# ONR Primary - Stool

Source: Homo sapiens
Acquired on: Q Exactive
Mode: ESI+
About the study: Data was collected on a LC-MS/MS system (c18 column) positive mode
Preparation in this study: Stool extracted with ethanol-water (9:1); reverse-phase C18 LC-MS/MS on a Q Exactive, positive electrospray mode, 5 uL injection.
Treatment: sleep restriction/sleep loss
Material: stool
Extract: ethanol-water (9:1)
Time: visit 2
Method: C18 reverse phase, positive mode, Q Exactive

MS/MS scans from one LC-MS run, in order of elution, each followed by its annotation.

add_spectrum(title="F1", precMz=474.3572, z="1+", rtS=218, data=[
    (474.3572,100,"C29H48NO4+ precursor"),
    (128.0705,39,"C6H10NO2+"),
    (107.0853,12,"C8H11+"),
    (180.1023,9,"C10H14NO2+"),
    (149.0963,9,"C10H13O+"),
    (460.6921,9),
    (427.2828,8),
    (129.0796,8),
    (161.0971,8),
    (204.0311,8),
    (436.6825,7),
    (151.0756,7,"C9H11O2+"),
    (78.0182,6,"CH4NO3+"),
    (67.0547,6,"C5H7+")
])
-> Ion formula C29H48NO4+; adduct and structure open. (p = 0.94)

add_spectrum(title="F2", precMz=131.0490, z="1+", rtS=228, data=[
    (131.0491,100,"C9H7O+ precursor"),
    (103.0542,19,"C8H7+"),
    (91.0542,16),
    (72.9373,7),
    (129.0698,4),
    (125.9609,4),
    (116.0622,3),
    (107.9503,3),
    (113.9636,3),
    (90.9477,2),
    (71.9295,2),
    (115.0542,2),
    (87.0040,1),
    (84.0810,1),
    (89.9396,1),
    (92.0576,1)
])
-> Ion formula C9H7O+; adduct and structure open. Likely class: Cinnamic acids and derivatives. (p = 1.00).
Candidates for C9H8O2 [M+H-H2O]+, with the chance of each: Cinnamic acid, O=C(O)C=Cc1ccccc1 0.30 | not listed 0.70

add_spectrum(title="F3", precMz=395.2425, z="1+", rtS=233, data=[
    (395.2426,100,"C22H35O6+ precursor"),
    (125.0960,57,"C8H13O+"),
    (107.0856,53,"C8H11+"),
    (127.1117,53,"C8H15O+"),
    (209.1170,47,"C12H17O3+"),
    (99.0440,42,"C5H7O2+"),
    (71.0494,42,"C4H7O+"),
    (161.0968,24,"C11H13O+"),
    (81.0700,23,"C6H9+"),
    (95.0491,22,"C6H7O+"),
    (95.0854,21,"C7H11+"),
    (109.0646,20,"C7H9O+"),
    (123.0803,20,"C8H11O+"),
    (377.2345,20),
    (125.0596,19,"C7H9O2+"),
    (165.0905,19,"C10H13O2+"),
    (155.1067,17,"C9H15O2+"),
    (163.1115,17,"C11H15O+"),
    (93.0697,16,"C7H9+"),
    (377.1931,16),
    (121.1013,16,"C9H13+"),
    (151.0760,16,"C9H11O2+"),
    (83.0494,16,"C5H7O+"),
    (109.1005,15,"C8H13+"),
    (149.0962,15,"C10H13O+"),
    (105.0696,15,"C8H9+"),
    (207.1003,14),
    (69.0338,14,"C4H5O+"),
    (99.0801,13,"C6H11O+"),
    (127.0749,13,"C7H11O2+"),
    (113.0595,13,"C6H9O2+"),
    (137.0963,13,"C9H13O+"),
    (153.0917,13,"C9H13O2+"),
    (205.1226,12,"C13H17O2+"),
    (135.0805,12,"C9H11O+"),
    (139.0746,12,"C8H11O2+")
])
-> Tentative composition C22H35O6+. (p = 0.67)

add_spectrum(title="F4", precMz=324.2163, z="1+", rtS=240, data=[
    (324.2169,100,"C18H30NO4+ precursor"),
    (306.2057,38,"C18H28NO3+"),
    (109.0647,8,"C7H9O+"),
    (135.0802,7,"C9H11O+"),
    (99.0440,7,"C5H7O2+"),
    (95.0855,7,"C7H11+"),
    (265.0856,7),
    (153.0909,4,"C9H13O2+"),
    (123.0804,4,"C8H11O+"),
    (107.0856,4,"C8H11+"),
    (127.1117,4,"C8H15O+"),
    (306.1742,3),
    (133.1008,3,"C10H13+"),
    (139.0756,3,"C8H11O2+"),
    (93.0700,3,"C7H9+"),
    (109.1010,3,"C8H13+"),
    (125.0961,3,"C8H13O+"),
    (121.0650,3,"C8H9O+"),
    (81.0699,3,"C6H9+"),
    (97.0646,3,"C6H9O+"),
    (179.1072,3,"C11H15O2+"),
    (111.0807,3,"C7H11O+"),
    (83.0491,3,"C5H7O+"),
    (165.0907,3,"C10H13O2+"),
    (145.1009,3,"C11H13+"),
    (149.0962,2,"C10H13O+"),
    (131.0852,2,"C10H11+"),
    (95.0493,2,"C6H7O+"),
    (119.0856,2,"C9H11+"),
    (157.1011,2,"C12H13+"),
    (181.0857,2,"C10H13O3+"),
    (163.1120,2,"C11H15O+"),
    (159.1158,2),
    (71.0494,2,"C4H7O+"),
    (105.0701,2,"C8H9+"),
    (55.0182,2,"C3H3O+")
])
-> Ion formula C18H30NO4+; adduct and structure open. (p = 0.99)

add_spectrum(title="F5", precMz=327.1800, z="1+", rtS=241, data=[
    (183.1013,100,"C10H15O3+"),
    (123.0807,50,"C8H11O+"),
    (111.0803,36,"C7H11O+"),
    (119.0855,33,"C9H11+"),
    (165.0907,30,"C10H13O2+"),
    (273.1483,29,"C17H21O3+"),
    (139.0753,28,"C8H11O2+"),
    (121.1010,26,"C9H13+"),
    (327.1789,25,"C17H27O6+ precursor"),
    (291.1574,15),
    (81.0699,14,"C6H9+"),
    (107.0856,14,"C8H11+"),
    (125.0958,14,"C8H13O+"),
    (163.1116,12,"C11H15O+"),
    (109.0646,12,"C7H9O+"),
    (109.1011,12,"C8H13+"),
    (133.1014,11,"C10H13+"),
    (85.0649,11,"C5H9O+"),
    (231.1378,11,"C15H19O2+"),
    (167.1067,11,"C10H15O2+"),
    (119.0496,11,"C8H7O+"),
    (125.0594,11,"C7H9O2+"),
    (157.0863,11,"C8H13O3+"),
    (95.0853,10,"C7H11+"),
    (69.0337,10,"C4H5O+"),
    (95.0491,10,"C6H7O+"),
    (121.0643,10,"C8H9O+"),
    (151.0388,9,"C8H7O3+"),
    (139.1122,9,"C9H15O+"),
    (107.0490,9,"C7H7O+"),
    (137.0965,9,"C9H13O+"),
    (93.0693,9,"C7H9+"),
    (55.0547,8,"C4H7+"),
    (309.1696,8,"C17H25O5+"),
    (67.0546,8,"C5H7+"),
    (57.0704,7,"C4H9+")
])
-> Ion formula C17H27O6+; adduct and structure open. (p = 0.95)

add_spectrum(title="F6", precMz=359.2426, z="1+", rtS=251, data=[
    (97.1011,100,"C7H13+"),
    (125.0959,88,"C8H13O+"),
    (55.0547,54,"C4H7+"),
    (107.0854,46,"C8H11+"),
    (79.0543,42,"C6H7+"),
    (83.0856,37,"C6H11+"),
    (81.0700,25,"C6H9+"),
    (69.0702,22,"C5H9+"),
    (359.2439,21,"C19H35O6+ precursor"),
    (67.0545,20,"C5H7+"),
    (143.1065,18,"C8H15O2+"),
    (199.1322,10),
    (95.0854,10),
    (217.1436,10),
    (137.0593,9,"C8H9O2+"),
    (163.1117,8),
    (143.0702,8,"C7H11O3+"),
    (69.0337,7,"C4H5O+"),
    (189.1277,7),
    (57.0340,7,"C3H5O+"),
    (111.0802,6,"C7H11O+"),
    (119.0857,6),
    (99.0439,5,"C5H7O2+"),
    (133.1014,5)
])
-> Level 3: related to the [M+H]+ ion of Dibutyl nonanedioate, CCCCOC(=O)CCCCCCCC(=O)OCCCC, with +C2H2O2 (+58.0055 Da). That gives C19H34O6 ([M+H]+). The scaffold is a hypothesis.

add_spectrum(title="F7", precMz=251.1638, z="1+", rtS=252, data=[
    (251.1631,100,"C15H23O3+ precursor"),
    (233.1542,47,"C15H21O2+"),
    (107.0854,46,"C8H11+"),
    (81.0701,39,"C6H9+"),
    (133.1009,38,"C10H13+"),
    (95.0856,38,"C7H11+"),
    (123.0803,37,"C8H11O+"),
    (93.0700,37,"C7H9+"),
    (109.0647,34,"C7H9O+"),
    (165.1276,32,"C11H17O+"),
    (175.1118,28,"C12H15O+"),
    (147.1166,27,"C11H15+"),
    (105.0699,27,"C8H9+"),
    (85.0649,27,"C5H9O+"),
    (163.1118,26,"C11H15O+"),
    (109.1012,25,"C8H13+"),
    (135.1165,24,"C10H15+"),
    (111.0803,24,"C7H11O+"),
    (131.0854,24,"C10H11+"),
    (67.0545,23,"C5H7+"),
    (121.1012,23,"C9H13+"),
    (215.1433,23,"C15H19O+"),
    (121.0647,22,"C8H9O+"),
    (191.1429,21,"C13H19O+"),
    (125.0957,21,"C8H13O+"),
    (149.0962,21,"C10H13O+"),
    (173.1326,21,"C13H17+"),
    (127.1115,20,"C8H15O+"),
    (99.0806,19,"C6H11O+"),
    (164.1152,19),
    (151.1121,18,"C10H15O+"),
    (91.0541,18,"C7H7+"),
    (135.0806,17,"C9H11O+"),
    (159.1172,12,"C12H15+"),
    (137.0962,12,"C9H13O+"),
    (69.0338,11,"C4H5O+")
])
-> Ion C15H23O3+, likely [M+H]+ of C15H22O3; structure open. (p = 0.91)

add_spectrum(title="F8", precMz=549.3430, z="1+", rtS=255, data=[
    (300.1824,100,"C18H24N2O2+•"),
    (301.1898,57),
    (299.1746,45,"C18H23N2O2+"),
    (549.3489,33,"C32H45N4O4+ precursor"),
    (424.2582,30,"C25H34N3O3+"),
    (426.2739,19,"C25H36N3O3+"),
    (425.2660,12,"C25H35N3O3+•"),
    (166.0861,6,"C9H12NO2+"),
    (302.1941,5),
    (241.1705,4,"C16H21N2+"),
    (285.1591,4,"C17H21N2O2+"),
    (136.1121,4,"C9H14N+"),
    (126.0911,4,"C7H12NO+"),
    (122.0961,4,"C8H12N+")
])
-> Ion C32H45N4O4+, likely [M+H]+ of C32H44N4O4; structure open. Likely class: Tetrapyrroles and derivatives. (p = 0.93)

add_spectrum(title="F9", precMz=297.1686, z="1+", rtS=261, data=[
    (125.0959,100,"C8H13O+"),
    (153.0908,29,"C9H13O2+"),
    (69.0338,26,"C4H5O+"),
    (109.0645,26,"C7H9O+"),
    (107.0855,22,"C8H11+"),
    (111.0804,22,"C7H11O+"),
    (81.0699,19,"C6H9+"),
    (93.0699,18,"C7H9+"),
    (125.0602,16,"C7H9O2+"),
    (265.0860,11),
    (95.0853,11,"C7H11+"),
    (109.1012,9,"C8H13+"),
    (139.0756,8,"C8H11O2+"),
    (135.0807,8,"C9H11O+"),
    (121.0644,8,"C8H9O+"),
    (123.0805,7,"C8H11O+"),
    (261.1491,7,"C16H21O3+"),
    (297.1643,7),
    (99.0442,7,"C5H7O2+"),
    (121.1012,7,"C9H13+"),
    (237.0927,7),
    (97.1013,6,"C7H13+"),
    (101.0597,6,"C5H9O2+"),
    (133.1008,6,"C10H13+"),
    (95.0493,6,"C6H7O+"),
    (79.0547,6,"C6H7+"),
    (83.0492,6,"C5H7O+"),
    (67.0544,6,"C5H7+"),
    (71.0494,6,"C4H7O+"),
    (149.0957,5,"C10H13O+"),
    (209.1164,5,"C12H17O3+"),
    (219.1372,5,"C14H19O2+"),
    (113.1093,5),
    (99.0802,5,"C6H11O+"),
    (131.0852,5,"C10H11+"),
    (119.0858,5,"C9H11+")
])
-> Ion formula C16H25O5+; adduct and structure open. Another ion of the same compound would help confirm this. (p = 0.91)

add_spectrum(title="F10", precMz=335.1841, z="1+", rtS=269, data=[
    (335.1834,100,"C19H27O5+ precursor"),
    (107.0855,27,"C8H11+"),
    (109.0647,24,"C7H9O+"),
    (119.0853,21,"C9H11+"),
    (81.0700,19,"C6H9+"),
    (93.0697,19,"C7H9+"),
    (111.0804,19,"C7H11O+"),
    (210.1124,19),
    (149.0958,18,"C10H13O+"),
    (95.0855,17,"C7H11+"),
    (123.0804,12,"C8H11O+"),
    (191.1062,12,"C12H15O2+"),
    (135.0801,11,"C9H11O+"),
    (317.1744,11,"C19H25O4+"),
    (99.0440,11,"C5H7O2+"),
    (121.1010,11,"C9H13+"),
    (133.1012,10,"C10H13+"),
    (105.0698,10,"C8H9+"),
    (163.1115,9,"C11H15O+"),
    (317.2090,9),
    (71.0856,9,"C5H11+"),
    (95.0489,9,"C6H7O+"),
    (145.1011,8,"C11H13+"),
    (165.0914,8,"C10H13O2+"),
    (159.0802,8,"C11H11O+"),
    (165.1279,8,"C11H17O+"),
    (299.1649,8,"C19H23O3+"),
    (135.1163,8,"C10H15+"),
    (71.0494,8,"C4H7O+"),
    (147.1169,8,"C11H15+"),
    (157.1009,7,"C12H13+"),
    (125.0955,7,"C8H13O+"),
    (85.0651,7,"C5H9O+"),
    (67.0543,7,"C5H7+"),
    (147.0805,7,"C10H11O+"),
    (109.1011,7,"C8H13+")
])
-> Level 4: C19H27O5+.

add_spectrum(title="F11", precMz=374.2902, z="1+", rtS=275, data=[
    (60.0448,100,"C2H6NO+"),
    (173.1172,19,"C9H17O3+"),
    (201.1474,18),
    (109.1012,18,"C8H13+"),
    (374.2899,17,"C20H40NO5+ precursor"),
    (125.0961,16,"C8H13O+"),
    (160.1331,14,"C8H18NO2+"),
    (155.1068,13,"C9H15O2+"),
    (93.0699,12,"C7H9+"),
    (99.0439,11,"C5H7O2+"),
    (149.0958,9,"C10H13O+"),
    (142.1224,6,"C8H16NO+"),
    (109.0646,6,"C7H9O+"),
    (119.0855,5,"C9H11+"),
    (189.1269,5,"C13H17O+"),
    (99.0805,5,"C6H11O+"),
    (95.0854,5,"C7H11+"),
    (139.0753,5,"C8H11O2+"),
    (123.0805,5,"C8H11O+"),
    (107.0859,5,"C8H11+"),
    (161.0968,4,"C11H13O+")
])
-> Ion formula C20H40NO5+; adduct and structure open. (p = 0.94)

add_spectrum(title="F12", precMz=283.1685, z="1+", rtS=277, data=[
    (107.0491,100,"C7H7O+"),
    (189.1273,11,"C13H17O+"),
    (133.0647,10,"C9H9O+"),
    (147.0802,7,"C10H11O+"),
    (283.1705,5,"C19H23O2+ precursor")
])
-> Ion formula C19H23O2+; adduct and structure open. (p = 1.00)

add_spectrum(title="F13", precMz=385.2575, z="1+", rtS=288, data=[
    (123.1168,100,"C9H15+"),
    (95.0854,83,"C7H11+"),
    (81.0700,79,"C6H9+"),
    (125.0964,61,"C8H13O+"),
    (83.0855,60,"C6H11+"),
    (97.1012,57,"C7H13+"),
    (133.1008,48,"C10H13+"),
    (107.0855,48,"C8H11+"),
    (123.0806,45,"C8H11O+"),
    (67.0547,45,"C5H7+"),
    (187.1328,43,"C10H19O3+"),
    (93.0698,40,"C7H9+"),
    (385.2568,39,"C21H37O6+ precursor"),
    (111.0804,36,"C7H11O+"),
    (147.1167,33,"C11H15+"),
    (109.1011,32,"C8H13+"),
    (55.0547,31,"C4H7+"),
    (135.1169,31,"C10H15+"),
    (119.0855,30,"C9H11+"),
    (105.0698,29,"C8H9+"),
    (79.0543,29,"C6H7+"),
    (121.1011,27,"C9H13+"),
    (161.1323,26,"C12H17+"),
    (145.1009,25,"C11H13+"),
    (71.0495,22,"C4H7O+"),
    (189.1117,22,"C9H17O4+"),
    (159.1165,20,"C12H15+"),
    (151.1113,12,"C10H15O+"),
    (213.1633,12),
    (239.1785,12,"C18H23+"),
    (155.1063,11,"C9H15O2+"),
    (135.0799,11,"C9H11O+"),
    (99.0802,11,"C6H11O+"),
    (69.0703,11,"C5H9+"),
    (171.1176,11,"C13H15+"),
    (129.0904,11,"C7H13O2+")
])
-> Tentative composition C21H37O6+. (p = 0.81)

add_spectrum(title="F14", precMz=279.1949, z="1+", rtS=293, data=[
    (81.0699,100,"C6H9+"),
    (95.0855,91,"C7H11+"),
    (109.1012,79,"C8H13+"),
    (204.0438,68),
    (279.1952,56,"C17H27O3+ precursor"),
    (67.0546,53,"C5H7+"),
    (124.0868,46),
    (153.0911,46,"C9H13O2+"),
    (93.0700,43,"C7H9+"),
    (107.0856,41,"C8H11+"),
    (121.1008,35,"C9H13+"),
    (156.0114,32),
    (109.0648,30,"C7H9O+"),
    (119.0855,28,"C9H11+"),
    (79.0544,28,"C6H7+"),
    (135.1168,26,"C10H15+"),
    (261.1850,25,"C17H25O2+"),
    (123.0805,25,"C8H11O+"),
    (71.0495,25,"C4H7O+"),
    (108.0444,25),
    (99.0804,24),
    (159.1170,23,"C12H15+"),
    (145.1011,22,"C11H13+"),
    (135.0803,22,"C9H11O+"),
    (111.0804,22,"C7H11O+"),
    (163.1117,22,"C11H15O+"),
    (69.0702,21,"C5H9+"),
    (71.0857,21,"C5H11+"),
    (151.1120,20,"C10H15O+"),
    (123.1167,20,"C9H15+"),
    (95.0492,20,"C6H7O+"),
    (127.1118,20),
    (125.0960,19,"C8H13O+"),
    (91.0541,18,"C7H7+"),
    (55.0546,11,"C4H7+"),
    (83.0857,11,"C6H11+")
])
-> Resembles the [M+H]+ spectrum of FA 18:4 (m/z 277.2162); the precursor differs by +O -CH2. Formula C17H26O3, [M+H]+. The link is tentative.

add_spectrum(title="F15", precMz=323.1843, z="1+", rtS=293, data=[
    (323.1834,100,"C18H27O5+ precursor"),
    (153.0910,42,"C9H13O2+"),
    (109.0645,40,"C7H9O+"),
    (107.0854,39,"C8H11+"),
    (137.0959,35,"C9H13O+"),
    (95.0856,32,"C7H11+"),
    (99.0804,29,"C6H11O+"),
    (95.0491,29,"C6H7O+"),
    (123.0803,17,"C8H11O+"),
    (179.1071,17,"C11H15O2+"),
    (93.0699,16,"C7H9+"),
    (149.0960,15,"C10H13O+"),
    (109.1010,14,"C8H13+"),
    (111.0800,13,"C7H11O+"),
    (151.0757,13,"C9H11O2+"),
    (71.0857,13,"C5H11+"),
    (69.0700,12,"C5H9+"),
    (69.0335,12,"C4H5O+"),
    (135.0799,12,"C9H11O+"),
    (171.1161,12,"C13H15+"),
    (205.1218,11,"C13H17O2+"),
    (305.1759,11),
    (71.0494,11,"C4H7O+"),
    (81.0700,11,"C6H9+"),
    (125.0959,10,"C8H13O+"),
    (159.1178,10,"C12H15+"),
    (97.1012,10,"C7H13+"),
    (208.1320,10),
    (305.2104,9),
    (163.0757,9,"C10H11O2+"),
    (133.1007,9,"C10H13+"),
    (79.0545,9,"C6H7+"),
    (55.0547,9,"C4H7+"),
    (163.1128,9),
    (127.1117,9,"C8H15O+"),
    (161.0960,9,"C11H13O+")
])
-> Tentative composition C18H27O5+. Another ion of the same compound would help confirm this. (p = 0.76)

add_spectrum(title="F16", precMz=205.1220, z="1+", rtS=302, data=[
    (205.1223,100,"C13H17O2+ precursor"),
    (145.1011,22,"C11H13+"),
    (113.9639,17),
    (121.0283,15,"C7H5O2+"),
    (159.1170,12,"C12H15+"),
    (131.0854,10,"C10H11+"),
    (105.0697,9,"C8H9+"),
    (163.1118,9,"C11H15O+"),
    (187.1117,9,"C13H15O+"),
    (131.9740,8),
    (121.0645,8,"C8H9O+"),
    (93.0699,7,"C7H9+"),
    (107.0850,6,"C8H11+"),
    (119.0855,6,"C9H11+"),
    (95.0854,4,"C7H11+"),
    (149.0597,4,"C9H9O2+"),
    (121.1008,4,"C9H13+"),
    (107.0490,3,"C7H7O+"),
    (177.1271,3,"C12H17O+"),
    (161.0954,3,"C11H13O+"),
    (109.0646,3,"C7H9O+"),
    (147.1163,3,"C11H15+"),
    (163.0752,3,"C10H11O2+"),
    (79.0543,3,"C6H7+"),
    (135.1167,3,"C10H15+"),
    (187.1477,3),
    (159.0804,3,"C11H11O+"),
    (149.0959,3,"C10H13O+"),
    (117.0695,3,"C9H9+"),
    (169.1002,2,"C13H13+"),
    (95.0492,2,"C6H7O+"),
    (81.0336,2,"C5H5O+"),
    (135.0800,2,"C9H11O+"),
    (147.0810,2,"C10H11O+"),
    (133.1008,2,"C10H13+"),
    (67.0545,2,"C5H7+")
])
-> Ion formula C13H17O2+; adduct and structure open. (p = 0.99)

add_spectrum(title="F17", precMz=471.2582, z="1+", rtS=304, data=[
    (227.1280,100,"C12H19O4+"),
    (163.1114,46,"C11H15O+"),
    (125.0960,41,"C8H13O+"),
    (189.1120,24,"C9H17O4+"),
    (135.1167,23,"C10H15+"),
    (97.1010,22,"C7H13+"),
    (145.1014,20,"C11H13+"),
    (95.0854,20,"C7H11+"),
    (107.0853,20,"C8H11+"),
    (245.1378,16,"C12H21O5+"),
    (93.0697,16,"C7H9+"),
    (109.1012,15,"C8H13+"),
    (121.1011,14,"C9H13+"),
    (81.0700,14,"C6H9+"),
    (83.0858,13,"C6H11+"),
    (453.2495,12,"C24H37O8+"),
    (135.0808,11,"C9H11O+"),
    (228.1319,7),
    (149.0956,7,"C10H13O+"),
    (95.0491,7,"C6H7O+"),
    (181.1224,7,"C11H17O2+"),
    (99.0441,6,"C5H7O2+"),
    (127.1116,6,"C8H15O+"),
    (67.0546,6,"C5H7+"),
    (69.0702,6,"C5H9+"),
    (119.0854,6,"C9H11+"),
    (55.0547,5,"C4H7+"),
    (123.0803,5,"C8H11O+"),
    (105.0700,5,"C8H9+"),
    (171.1018,5,"C9H15O3+"),
    (83.0495,5,"C5H7O+"),
    (79.0543,5,"C6H7+"),
    (121.0645,4,"C8H9O+"),
    (425.2148,4),
    (209.1175,4,"C12H17O3+"),
    (173.0966,4,"C12H13O+")
])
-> Tentative composition C24H39O9+. (p = 0.89)

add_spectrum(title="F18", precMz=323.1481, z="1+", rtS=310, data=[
    (221.0807,100,"C12H13O4+"),
    (277.1430,36,"C16H21O4+"),
    (153.0910,21,"C9H13O2+"),
    (323.1479,20,"C17H23O6+ precursor"),
    (81.0700,17,"C6H9+"),
    (119.0855,16,"C9H11+"),
    (95.0855,14,"C7H11+"),
    (135.0806,13,"C9H11O+"),
    (137.0596,13,"C8H9O2+"),
    (107.0854,12,"C8H11+"),
    (149.0962,12,"C10H13O+"),
    (97.0649,8,"C6H9O+"),
    (123.0803,8,"C8H11O+"),
    (151.0754,8,"C9H11O2+"),
    (71.0857,7,"C5H11+"),
    (291.1220,7,"C16H19O5+"),
    (93.0698,6,"C7H9+"),
    (109.0647,6,"C7H9O+"),
    (235.1330,6,"C14H19O3+"),
    (111.0803,6,"C7H11O+"),
    (161.0597,6,"C10H9O2+"),
    (133.1007,6,"C10H13+"),
    (83.0494,6,"C5H7O+"),
    (165.0909,5,"C10H13O2+"),
    (127.1118,5,"C8H15O+"),
    (79.0545,5,"C6H7+"),
    (67.0547,5,"C5H7+"),
    (125.0592,5,"C7H9O2+"),
    (305.1725,5),
    (85.0647,5,"C5H9O+"),
    (95.0491,5,"C6H7O+"),
    (99.0443,4,"C5H7O2+"),
    (161.0952,4,"C11H13O+"),
    (207.1011,4,"C12H15O3+"),
    (125.0963,4,"C8H13O+"),
    (69.0338,4,"C4H5O+")
])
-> Ion C17H23O6+, likely [M+H]+ of C17H22O6; structure open. (p = 0.74)
